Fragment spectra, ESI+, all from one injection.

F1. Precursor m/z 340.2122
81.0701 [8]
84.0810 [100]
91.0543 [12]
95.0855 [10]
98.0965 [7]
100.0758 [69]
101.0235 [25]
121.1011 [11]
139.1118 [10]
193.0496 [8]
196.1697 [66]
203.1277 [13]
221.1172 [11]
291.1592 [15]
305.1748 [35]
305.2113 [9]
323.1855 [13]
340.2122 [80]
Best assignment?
Composition C18H30NO5+; not identified further. (p = 0.91). Elutes at 575 s.
Assigned peaks: m/z 340.2122 C18H30NO5+ precursor; m/z 323.1855 C18H27O5+ (NH3 lost); m/z 305.1748 C18H25O4+ (H2O + NH3 lost); m/z 291.1592 C17H23O4+ (CH7NO lost); m/z 221.1172 C13H17O3+ (C5H13NO2 lost); m/z 203.1277 C10H19O4+ (C8H11NO lost); m/z 196.1697 C12H22NO+ (C6H8O4 lost); m/z 139.1118 C9H15O+; m/z 121.1011 C9H13+; m/z 101.0235 C4H5O3+; m/z 95.0855 C7H11+; m/z 91.0543 C7H7+; m/z 81.0701 C6H9+

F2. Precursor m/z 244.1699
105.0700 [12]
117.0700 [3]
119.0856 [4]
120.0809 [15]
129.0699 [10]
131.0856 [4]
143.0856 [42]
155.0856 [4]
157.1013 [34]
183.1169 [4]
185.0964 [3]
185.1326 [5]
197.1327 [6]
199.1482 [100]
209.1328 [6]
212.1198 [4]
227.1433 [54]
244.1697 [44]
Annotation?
Ion C16H22NO+, likely [M+H]+ of C16H21NO; structure open. (p = 0.84). Elutes at 573 s.
Assigned peaks: m/z 244.1697 C16H22NO+ precursor; m/z 227.1433 C16H19O+ (NH3 lost); m/z 209.1328 C16H17+ (H2O + NH3 lost); m/z 199.1482 C15H19+ (CH3NO lost); m/z 197.1327 C15H17+ (CH5NO lost); m/z 185.1326 C14H17+ (C2H5NO lost); m/z 157.1013 C12H13+ (C4H9NO lost); m/z 143.0856 C11H11+ (C5H11NO lost); m/z 131.0856 C10H11+ (C6H11NO lost); m/z 129.0699 C10H9+ (C6H13NO lost); m/z 120.0809 C8H10N+ (C8H12O lost); m/z 105.0700 C8H9+ (C8H13NO lost)

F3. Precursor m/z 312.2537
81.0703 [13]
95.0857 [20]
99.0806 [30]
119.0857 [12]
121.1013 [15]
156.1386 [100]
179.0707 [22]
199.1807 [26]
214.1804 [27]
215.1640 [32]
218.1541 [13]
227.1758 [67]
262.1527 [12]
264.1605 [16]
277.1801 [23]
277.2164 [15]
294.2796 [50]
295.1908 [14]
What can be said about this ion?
Composition C18H34NO3+; not identified further. (p = 0.99). Elutes at 568 s.
Assigned peaks: m/z 277.2164 C18H29O2+ (H2O + NH3 lost); m/z 215.1640 C12H23O3+ (C6H11N lost); m/z 214.1804 C12H24NO2+ (C6H10O lost); m/z 156.1386 C9H18NO+ (C9H16O2 lost); m/z 121.1013 C9H13+ (C9H21NO3 lost); m/z 119.0857 C9H11+ (C9H23NO3 lost); m/z 99.0806 C6H11O+; m/z 95.0857 C7H11+; m/z 81.0703 C6H9+

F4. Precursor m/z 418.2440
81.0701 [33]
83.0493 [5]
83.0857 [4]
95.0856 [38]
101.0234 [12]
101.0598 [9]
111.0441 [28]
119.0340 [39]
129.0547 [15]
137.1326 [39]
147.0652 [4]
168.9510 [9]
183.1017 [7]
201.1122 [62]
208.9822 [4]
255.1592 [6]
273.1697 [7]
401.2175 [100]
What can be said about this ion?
Composition C20H36NO8+; not identified further. (p = 0.98). Elutes at 579 s.
Assigned peaks: m/z 401.2175 C20H33O8+ (NH3 lost); m/z 273.1697 C14H25O5+ (C6H11NO3 lost); m/z 255.1592 C14H23O4+ (C6H13NO4 lost); m/z 201.1122 C10H17O4+; m/z 183.1017 C10H15O3+; m/z 147.0652 C6H11O4+; m/z 137.1326 C10H17+; m/z 129.0547 C6H9O3+; m/z 119.0340 C4H7O4+; m/z 111.0441 C6H7O2+; m/z 101.0598 C5H9O2+; m/z 101.0234 C4H5O3+; m/z 95.0856 C7H11+; m/z 83.0857 C6H11+; m/z 83.0493 C5H7O+; m/z 81.0701 C6H9+

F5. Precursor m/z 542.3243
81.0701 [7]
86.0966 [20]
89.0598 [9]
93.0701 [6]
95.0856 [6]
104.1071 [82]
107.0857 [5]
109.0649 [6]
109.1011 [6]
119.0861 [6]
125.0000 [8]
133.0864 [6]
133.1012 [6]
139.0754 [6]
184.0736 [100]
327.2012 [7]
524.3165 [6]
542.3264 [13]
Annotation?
Lipid: LPC 20:5 (C28H48NO7P, [M+H]+). Elutes at 577 s.
Assigned peaks: m/z 542.3264 C28H49NO7P+ precursor; m/z 184.0736 C5H15NO4P+; m/z 139.0754 C8H11O2+; m/z 133.1012 C10H13+; m/z 125.0000 C2H6O4P+; m/z 119.0861 C9H11+; m/z 109.1011 C8H13+; m/z 109.0649 C7H9O+; m/z 107.0857 C8H11+; m/z 104.1071 C5H14NO+; m/z 95.0856 C7H11+; m/z 93.0701 C7H9+; m/z 86.0966 C5H12N+; m/z 81.0701 C6H9+

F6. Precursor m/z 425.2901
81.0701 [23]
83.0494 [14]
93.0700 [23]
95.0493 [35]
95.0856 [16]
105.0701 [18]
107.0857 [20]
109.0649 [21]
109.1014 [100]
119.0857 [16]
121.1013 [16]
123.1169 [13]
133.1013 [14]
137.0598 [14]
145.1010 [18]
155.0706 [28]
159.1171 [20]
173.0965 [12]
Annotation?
Ion C24H41O6+, likely [M+H]+ of C24H40O6; structure open. (p = 0.92). Elutes at 571 s.
Assigned peaks: m/z 173.0965 C12H13O+; m/z 159.1171 C12H15+; m/z 155.0706 C8H11O3+; m/z 145.1010 C11H13+; m/z 137.0598 C8H9O2+; m/z 133.1013 C10H13+; m/z 123.1169 C9H15+; m/z 121.1013 C9H13+; m/z 119.0857 C9H11+; m/z 109.1014 C8H13+; m/z 109.0649 C7H9O+; m/z 107.0857 C8H11+; m/z 105.0701 C8H9+; m/z 95.0856 C7H11+; m/z 95.0493 C6H7O+; m/z 93.0700 C7H9+; m/z 83.0494 C5H7O+; m/z 81.0701 C6H9+

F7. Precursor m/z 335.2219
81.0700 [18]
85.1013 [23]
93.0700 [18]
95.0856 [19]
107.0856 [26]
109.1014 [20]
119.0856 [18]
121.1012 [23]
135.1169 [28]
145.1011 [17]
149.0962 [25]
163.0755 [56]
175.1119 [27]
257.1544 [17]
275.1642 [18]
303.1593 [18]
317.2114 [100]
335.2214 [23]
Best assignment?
Ion C20H31O4+, likely [M+H]+ of C20H30O4; structure open. (p = 0.71). Elutes at 578 s.
Assigned peaks: m/z 335.2214 C20H31O4+ precursor; m/z 317.2114 C20H29O3+ (H2O lost); m/z 275.1642 C17H23O3+ (C3H8O lost); m/z 257.1544 C17H21O2+ (C3H10O2 lost); m/z 175.1119 C12H15O+ (C8H16O3 lost); m/z 163.0755 C10H11O2+ (C10H20O2 lost); m/z 149.0962 C10H13O+ (C10H18O3 lost); m/z 145.1011 C11H13+ (C9H18O4 lost); m/z 135.1169 C10H15+; m/z 121.1012 C9H13+; m/z 119.0856 C9H11+; m/z 109.1014 C8H13+; m/z 107.0856 C8H11+; m/z 95.0856 C7H11+; m/z 93.0700 C7H9+; m/z 85.1013 C6H13+; m/z 81.0700 C6H9+

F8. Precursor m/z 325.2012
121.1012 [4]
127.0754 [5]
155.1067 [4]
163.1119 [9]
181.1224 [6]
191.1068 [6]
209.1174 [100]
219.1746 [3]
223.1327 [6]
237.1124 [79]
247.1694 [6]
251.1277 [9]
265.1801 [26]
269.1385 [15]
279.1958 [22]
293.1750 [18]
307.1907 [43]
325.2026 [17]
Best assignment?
Composition C18H29O5+; not identified further. (p = 0.97). Elutes at 580 s.
Assigned peaks: m/z 325.2026 C18H29O5+ precursor; m/z 307.1907 C18H27O4+ (H2O lost); m/z 293.1750 C17H25O4+ (CH4O lost); m/z 279.1958 C17H27O3+ (CH2O2 lost); m/z 269.1385 C14H21O5+ (C4H8 lost); m/z 265.1801 C16H25O3+ (C2H4O2 lost); m/z 251.1277 C14H19O4+ (C4H10O lost); m/z 247.1694 C16H23O2+ (C2H6O3 lost); m/z 237.1124 C13H17O4+ (C5H12O lost); m/z 223.1327 C13H19O3+ (C5H10O2 lost); m/z 209.1174 C12H17O3+ (C6H12O2 lost); m/z 191.1068 C12H15O2+ (C6H14O3 lost); m/z 181.1224 C11H17O2+ (C7H12O3 lost); m/z 163.1119 C11H15O+ (C7H14O4 lost); m/z 155.1067 C9H15O2+ (C9H14O3 lost); m/z 127.0754 C7H11O2+ (C11H18O3 lost)

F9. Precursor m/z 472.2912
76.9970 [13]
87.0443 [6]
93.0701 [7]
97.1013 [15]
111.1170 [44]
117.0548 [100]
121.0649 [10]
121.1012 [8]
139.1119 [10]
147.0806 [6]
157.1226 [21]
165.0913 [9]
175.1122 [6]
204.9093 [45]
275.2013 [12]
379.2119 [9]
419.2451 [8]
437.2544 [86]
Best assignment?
Ion C24H42NO8+, likely [M+NH4]+ of C24H38O8; structure open. (p = 0.94). Elutes at 575 s.
Assigned peaks: m/z 437.2544 C24H37O7+ (H2O + NH3 lost); m/z 379.2119 C21H31O6+ (C3H11NO2 lost); m/z 275.2013 C18H27O2+ (C6H15NO6 lost); m/z 175.1122 C12H15O+; m/z 165.0913 C10H13O2+; m/z 157.1226 C9H17O2+; m/z 147.0806 C10H11O+; m/z 139.1119 C9H15O+; m/z 121.1012 C9H13+; m/z 121.0649 C8H9O+; m/z 117.0548 C5H9O3+; m/z 111.1170 C8H15+; m/z 97.1013 C7H13+; m/z 93.0701 C7H9+; m/z 87.0443 C4H7O2+

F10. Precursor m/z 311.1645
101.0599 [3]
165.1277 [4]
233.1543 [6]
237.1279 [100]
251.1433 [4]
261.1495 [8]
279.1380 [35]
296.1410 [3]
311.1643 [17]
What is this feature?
Composition C20H23O3+; not identified further. (p = 1.00). Elutes at 572 s.
Assigned peaks: m/z 311.1643 C20H23O3+ precursor; m/z 279.1380 C19H19O2+ (CH4O lost); m/z 261.1495 C16H21O3+ (C4H2 lost); m/z 251.1433 C18H19O+ (C2H4O2 lost); m/z 237.1279 C17H17O+ (C3H6O2 lost); m/z 165.1277 C11H17O+ (C9H6O2 lost)

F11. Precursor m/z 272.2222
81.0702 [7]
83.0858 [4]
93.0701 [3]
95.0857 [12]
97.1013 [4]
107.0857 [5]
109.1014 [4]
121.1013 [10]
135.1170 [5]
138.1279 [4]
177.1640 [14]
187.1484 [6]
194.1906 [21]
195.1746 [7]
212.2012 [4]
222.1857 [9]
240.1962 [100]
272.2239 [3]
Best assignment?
Composition C15H30NO3+; not identified further. (p = 1.00). Elutes at 570 s.
Assigned peaks: m/z 272.2239 C15H30NO3+ precursor; m/z 240.1962 C14H26NO2+ (CH4O lost); m/z 222.1857 C14H24NO+ (CH6O2 lost); m/z 195.1746 C13H23O+ (C2H7NO2 lost); m/z 194.1906 C13H24N+ (C2H6O3 lost); m/z 187.1484 C14H19+ (CH11NO3 lost); m/z 177.1640 C13H21+ (C2H9NO3 lost); m/z 135.1170 C10H15+ (C5H15NO3 lost); m/z 121.1013 C9H13+ (C6H17NO3 lost); m/z 109.1014 C8H13+ (C7H17NO3 lost); m/z 107.0857 C8H11+ (C7H19NO3 lost); m/z 97.1013 C7H13+ (C8H17NO3 lost); m/z 95.0857 C7H11+ (C8H19NO3 lost); m/z 81.0702 C6H9+ (C9H21NO3 lost)

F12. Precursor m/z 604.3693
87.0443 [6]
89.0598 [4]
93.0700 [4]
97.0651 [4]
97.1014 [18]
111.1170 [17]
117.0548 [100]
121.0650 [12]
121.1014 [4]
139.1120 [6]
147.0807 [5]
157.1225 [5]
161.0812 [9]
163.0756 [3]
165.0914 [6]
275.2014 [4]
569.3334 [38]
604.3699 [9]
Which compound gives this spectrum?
Ion C30H54NO11+, likely [M+NH4]+ of C30H50O11; structure open. (p = 0.99). Elutes at 571 s.
Assigned peaks: m/z 604.3699 C30H54NO11+ precursor; m/z 569.3334 C30H49O10+ (H2O + NH3 lost); m/z 165.0914 C10H13O2+; m/z 161.0812 C7H13O4+; m/z 157.1225 C9H17O2+; m/z 147.0807 C10H11O+; m/z 139.1120 C9H15O+; m/z 121.1014 C9H13+; m/z 121.0650 C8H9O+; m/z 117.0548 C5H9O3+; m/z 111.1170 C8H15+; m/z 97.1014 C7H13+; m/z 93.0700 C7H9+; m/z 89.0598 C4H9O2+; m/z 87.0443 C4H7O2+

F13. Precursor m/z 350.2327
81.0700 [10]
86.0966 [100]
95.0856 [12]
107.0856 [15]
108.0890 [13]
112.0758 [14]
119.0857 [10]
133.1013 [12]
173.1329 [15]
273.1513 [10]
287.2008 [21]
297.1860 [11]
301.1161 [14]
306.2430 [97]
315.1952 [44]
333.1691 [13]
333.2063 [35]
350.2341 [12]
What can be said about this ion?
Composition C20H32NO4+; not identified further. (p = 1.00). Elutes at 576 s.
Assigned peaks: m/z 350.2341 C20H32NO4+ precursor; m/z 333.2063 C20H29O4+ (NH3 lost); m/z 315.1952 C20H27O3+ (H2O + NH3 lost); m/z 306.2430 C19H32NO2+ (CO2 lost); m/z 297.1860 C20H25O2+ (2 H2O + NH3 lost); m/z 287.2008 C19H27O2+ (CH5NO2 lost); m/z 173.1329 C13H17+ (C7H15NO4 lost); m/z 133.1013 C10H13+; m/z 119.0857 C9H11+; m/z 107.0856 C8H11+; m/z 95.0856 C7H11+; m/z 81.0700 C6H9+

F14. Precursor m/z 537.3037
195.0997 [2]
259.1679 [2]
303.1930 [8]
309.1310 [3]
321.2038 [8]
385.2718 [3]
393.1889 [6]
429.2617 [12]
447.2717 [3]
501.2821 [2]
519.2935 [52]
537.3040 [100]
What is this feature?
Ion C27H46NaO9+, likely [M+Na]+ of C27H46O9; structure open. (p = 0.99). Elutes at 571 s.
Assigned peaks: m/z 537.3040 C27H46NaO9+ precursor; m/z 519.2935 C27H44NaO8+ (H2O lost); m/z 447.2717 C24H40NaO6+ (C3H6O3 lost); m/z 429.2617 C24H38NaO5+ (C3H8O4 lost); m/z 393.1889 C19H30NaO7+ (C8H16O2 lost); m/z 385.2718 C23H38NaO3+ (C4H8O6 lost); m/z 321.2038 C17H30NaO4+; m/z 309.1310 C14H22NaO6+; m/z 303.1930 C17H28NaO3+

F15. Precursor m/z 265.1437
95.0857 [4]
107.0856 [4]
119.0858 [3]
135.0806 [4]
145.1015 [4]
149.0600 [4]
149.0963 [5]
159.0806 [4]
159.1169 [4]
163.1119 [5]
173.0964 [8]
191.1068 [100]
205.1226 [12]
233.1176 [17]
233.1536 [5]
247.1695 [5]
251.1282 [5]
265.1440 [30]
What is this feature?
Composition C15H21O4+; not identified further. (p = 1.00). Elutes at 572 s.
Assigned peaks: m/z 265.1440 C15H21O4+ precursor; m/z 251.1282 C14H19O4+ (CH2 lost); m/z 233.1176 C14H17O3+ (CH4O lost); m/z 205.1226 C13H17O2+ (C2H4O2 lost); m/z 191.1068 C12H15O2+ (C3H6O2 lost); m/z 173.0964 C12H13O+ (C3H8O3 lost); m/z 163.1119 C11H15O+ (C4H6O3 lost); m/z 149.0963 C10H13O+ (C5H8O3 lost); m/z 145.1015 C11H13+ (C4H8O4 lost); m/z 135.0806 C9H11O+ (C6H10O3 lost); m/z 107.0856 C8H11+ (C7H10O4 lost)

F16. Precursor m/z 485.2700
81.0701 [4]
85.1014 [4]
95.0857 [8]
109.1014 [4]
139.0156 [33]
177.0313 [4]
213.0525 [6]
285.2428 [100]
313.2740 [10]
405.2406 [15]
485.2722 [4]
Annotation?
Unknown. Elutes at 571 s.

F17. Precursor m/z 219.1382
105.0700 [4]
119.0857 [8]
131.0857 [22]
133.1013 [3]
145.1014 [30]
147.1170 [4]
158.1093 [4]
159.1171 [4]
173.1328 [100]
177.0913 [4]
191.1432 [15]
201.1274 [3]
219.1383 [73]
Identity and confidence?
Composition C14H19O2+; not identified further. (p = 1.00). Elutes at 570 s.
Assigned peaks: m/z 219.1383 C14H19O2+ precursor; m/z 191.1432 C13H19O+ (CO lost); m/z 177.0913 C11H13O2+ (C3H6 lost); m/z 173.1328 C13H17+ (CH2O2 lost); m/z 145.1014 C11H13+ (C3H6O2 lost); m/z 131.0857 C10H11+ (C4H8O2 lost); m/z 119.0857 C9H11+ (C5H8O2 lost)

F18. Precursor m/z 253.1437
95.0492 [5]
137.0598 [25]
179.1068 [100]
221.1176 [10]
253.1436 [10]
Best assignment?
Ion C14H21O4+, likely [M+H]+ of C14H20O4; structure open. (p = 0.90). Elutes at 568 s.
Assigned peaks: m/z 253.1436 C14H21O4+ precursor; m/z 221.1176 C13H17O3+ (CH4O lost); m/z 179.1068 C11H15O2+ (C3H6O2 lost); m/z 137.0598 C8H9O2+ (C6H12O2 lost); m/z 95.0492 C6H7O+ (C8H14O3 lost)

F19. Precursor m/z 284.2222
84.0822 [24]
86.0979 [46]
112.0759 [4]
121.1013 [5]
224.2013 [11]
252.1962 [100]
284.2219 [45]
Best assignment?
Ion C16H30NO3+, likely [M+H]+ of C16H29NO3; structure open. (p = 0.93). Elutes at 572 s.
Assigned peaks: m/z 284.2219 C16H30NO3+ precursor; m/z 252.1962 C15H26NO2+ (CH4O lost); m/z 224.2013 C14H26NO+ (C2H4O2 lost); m/z 121.1013 C9H13+ (C7H17NO3 lost); m/z 112.0759 C6H10NO+ (C10H20O2 lost)
Structure candidates for C16H29NO3 [M+H]+, most likely first: O=C(O)CCCCCCCCCC(=O)N1CCCCC1 (in silico) (0.16); none of these (0.84)

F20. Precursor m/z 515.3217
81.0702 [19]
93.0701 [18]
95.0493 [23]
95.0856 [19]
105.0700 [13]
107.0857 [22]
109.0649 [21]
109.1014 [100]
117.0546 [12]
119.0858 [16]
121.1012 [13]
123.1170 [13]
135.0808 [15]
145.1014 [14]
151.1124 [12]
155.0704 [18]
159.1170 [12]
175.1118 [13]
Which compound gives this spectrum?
Composition C27H47O9+; not identified further. Another ion of the same compound would help confirm this. (p = 0.95). Elutes at 573 s.
Assigned peaks: m/z 175.1118 C12H15O+; m/z 159.1170 C12H15+; m/z 155.0704 C8H11O3+; m/z 151.1124 C10H15O+; m/z 145.1014 C11H13+; m/z 135.0808 C9H11O+; m/z 123.1170 C9H15+; m/z 121.1012 C9H13+; m/z 119.0858 C9H11+; m/z 117.0546 C5H9O3+; m/z 109.1014 C8H13+; m/z 109.0649 C7H9O+; m/z 107.0857 C8H11+; m/z 105.0700 C8H9+; m/z 95.0856 C7H11+; m/z 95.0493 C6H7O+; m/z 93.0701 C7H9+; m/z 81.0702 C6H9+

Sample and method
Source given for the study: Ocean Environmental Samples
Acquired on: Q Exactive
Method: Q Exactive LC-MS
Dataset: 220420 PlumesBlooms EnvMetabOrbi
MassIVE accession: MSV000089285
